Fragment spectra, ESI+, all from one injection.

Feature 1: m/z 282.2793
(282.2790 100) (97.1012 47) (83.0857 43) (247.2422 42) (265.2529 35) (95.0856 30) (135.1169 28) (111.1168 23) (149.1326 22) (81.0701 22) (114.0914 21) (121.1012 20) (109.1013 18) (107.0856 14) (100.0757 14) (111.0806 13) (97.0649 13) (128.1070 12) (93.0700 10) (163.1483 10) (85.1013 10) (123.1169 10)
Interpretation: Composition C18H36NO+; not identified further. Likely class: Fatty Acyls. Retention 675 s.
Assigned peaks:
81.0701 C6H9+
83.0857 C6H11+
85.1013 C6H13+
93.0700 C7H9+
95.0856 C7H11+
97.0649 C6H9O+
97.1012 C7H13+
100.0757 C5H10NO+
107.0856 C8H11+
109.1013 C8H13+
111.0806 C7H11O+
111.1168 C8H15+
114.0914 C6H12NO+
121.1012 C9H13+
123.1169 C9H15+
128.1070 C7H14NO+
135.1169 C10H15+
149.1326 C11H17+
247.2422 C18H31+
265.2529 C18H33O+
282.2790 C18H36NO+ precursor

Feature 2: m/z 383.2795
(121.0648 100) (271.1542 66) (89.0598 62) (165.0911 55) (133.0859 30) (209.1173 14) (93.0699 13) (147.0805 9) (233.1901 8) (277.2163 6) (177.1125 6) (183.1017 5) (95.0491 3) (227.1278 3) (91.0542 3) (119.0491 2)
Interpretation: Composition C22H39O5+; not identified further. Likely class: Benzene and substituted derivatives. Retention 625 s.
Assigned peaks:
93.0699 C7H9+
121.0648 C8H9O+
147.0805 C10H11O+
165.0911 C10H13O2+
183.1017 C10H15O3+
209.1173 C12H17O3+
233.1901 C16H25O+
271.1542 C14H23O5+
277.2163 C18H29O2+

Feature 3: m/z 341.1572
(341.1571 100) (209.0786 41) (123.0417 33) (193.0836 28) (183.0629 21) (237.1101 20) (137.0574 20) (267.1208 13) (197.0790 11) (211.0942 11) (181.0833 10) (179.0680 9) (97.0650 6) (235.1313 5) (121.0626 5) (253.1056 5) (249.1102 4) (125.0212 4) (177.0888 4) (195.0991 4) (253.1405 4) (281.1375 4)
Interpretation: Composition C15H26NaO7+; not identified further. Another ion of the same compound would help confirm this. Retention 686 s.
Assigned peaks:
97.0650 C6H9O+
121.0626 C6H10NaO+
123.0417 C5H8NaO2+
125.0212 C4H6NaO3+
137.0574 C6H10NaO2+
177.0888 C9H14NaO2+
179.0680 C8H12NaO3+
181.0833 C8H14NaO3+
183.0629 C7H12NaO4+
193.0836 C9H14NaO3+
195.0991 C9H16NaO3+
197.0790 C8H14NaO4+
209.0786 C9H14NaO4+
211.0942 C9H16NaO4+
235.1313 C12H20NaO3+
237.1101 C11H18NaO4+
249.1102 C12H18NaO4+
253.1056 C11H18NaO5+
253.1405 C12H22NaO4+
267.1208 C12H20NaO5+
341.1571 C15H26NaO7+ precursor

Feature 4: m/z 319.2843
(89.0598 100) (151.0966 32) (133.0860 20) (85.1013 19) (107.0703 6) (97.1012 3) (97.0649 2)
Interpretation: [M+H]+ of C18H38O4. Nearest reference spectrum Triethylene Glycol Monododecyl Ether, CCCCCCCCCCCCOCCOCCOCCO; the fit is partial, so an isomer is as likely. Branching and double-bond position are not determined by this spectrum. Retention 655 s.
Assigned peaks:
85.1013 C6H13+
97.1012 C7H13+
107.0703 C4H11O3+
151.0966 C6H15O4+

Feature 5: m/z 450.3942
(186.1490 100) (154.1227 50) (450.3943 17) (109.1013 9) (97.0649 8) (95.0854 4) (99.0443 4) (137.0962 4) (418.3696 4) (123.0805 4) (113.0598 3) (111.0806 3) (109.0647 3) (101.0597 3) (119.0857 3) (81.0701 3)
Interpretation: Composition C28H52NO3+; not identified further. Likely class: Fatty Acyls. Retention 723 s.
Assigned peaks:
95.0854 C7H11+
97.0649 C6H9O+
99.0443 C5H7O2+
109.1013 C8H13+
154.1227 C9H16NO+
186.1490 C10H20NO2+
450.3943 C28H52NO3+ precursor

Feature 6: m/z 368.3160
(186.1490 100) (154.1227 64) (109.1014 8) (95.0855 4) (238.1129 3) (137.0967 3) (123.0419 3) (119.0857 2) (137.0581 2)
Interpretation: Ion C22H42NO3+, likely [M+H]+ of C22H41NO3; structure open. Retention 666 s.
Assigned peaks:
109.1014 C8H13+
154.1227 C9H16NO+
186.1490 C10H20NO2+

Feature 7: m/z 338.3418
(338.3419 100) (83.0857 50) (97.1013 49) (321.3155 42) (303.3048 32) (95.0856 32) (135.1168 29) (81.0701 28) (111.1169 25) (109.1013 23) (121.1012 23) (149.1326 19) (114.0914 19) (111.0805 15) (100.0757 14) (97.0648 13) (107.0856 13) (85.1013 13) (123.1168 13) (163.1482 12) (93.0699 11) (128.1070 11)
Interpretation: Ion C22H44NO+, likely [M+H]+ of C22H43NO; structure open. Likely class: Fatty Acyls. Retention 748 s.
Assigned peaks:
81.0701 C6H9+
83.0857 C6H11+
85.1013 C6H13+
93.0699 C7H9+
95.0856 C7H11+
97.0648 C6H9O+
97.1013 C7H13+
100.0757 C5H10NO+
107.0856 C8H11+
109.1013 C8H13+
111.0805 C7H11O+
111.1169 C8H15+
114.0914 C6H12NO+
121.1012 C9H13+
123.1168 C9H15+
128.1070 C7H14NO+
135.1168 C10H15+
149.1326 C11H17+
163.1482 C12H19+
303.3048 C22H39+
321.3155 C22H41O+
338.3419 C22H44NO+ precursor

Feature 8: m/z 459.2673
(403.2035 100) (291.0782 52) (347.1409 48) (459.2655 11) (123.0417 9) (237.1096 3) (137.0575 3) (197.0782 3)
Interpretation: Not annotated. Retention 681 s.

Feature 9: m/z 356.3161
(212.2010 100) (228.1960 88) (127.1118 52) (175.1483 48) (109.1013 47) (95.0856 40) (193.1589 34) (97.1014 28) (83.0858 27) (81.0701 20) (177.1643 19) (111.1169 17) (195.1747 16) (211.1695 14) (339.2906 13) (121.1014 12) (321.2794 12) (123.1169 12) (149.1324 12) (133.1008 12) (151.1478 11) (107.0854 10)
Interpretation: Composition C21H42NO3+; not identified further. Retention 662 s.
Assigned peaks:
81.0701 C6H9+
83.0858 C6H11+
95.0856 C7H11+
97.1014 C7H13+
107.0854 C8H11+
109.1013 C8H13+
111.1169 C8H15+
121.1014 C9H13+
123.1169 C9H15+
127.1118 C8H15O+
133.1008 C10H13+
149.1324 C11H17+
151.1478 C11H19+
175.1483 C13H19+
177.1643 C13H21+
193.1589 C13H21O+
195.1747 C13H23O+
211.1695 C13H23O2+
212.2010 C13H26NO+
228.1960 C13H26NO2+
321.2794 C21H37O2+
339.2906 C21H39O3+

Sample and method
Source given for the study: environmental samples
Mass spectrometer: Q Exactive
Study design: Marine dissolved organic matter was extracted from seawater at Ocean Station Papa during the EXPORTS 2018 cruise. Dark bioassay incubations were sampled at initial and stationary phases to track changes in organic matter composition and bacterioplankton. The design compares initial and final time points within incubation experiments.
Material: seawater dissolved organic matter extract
Setting: dark incubation experiment
Time: initial
Extract: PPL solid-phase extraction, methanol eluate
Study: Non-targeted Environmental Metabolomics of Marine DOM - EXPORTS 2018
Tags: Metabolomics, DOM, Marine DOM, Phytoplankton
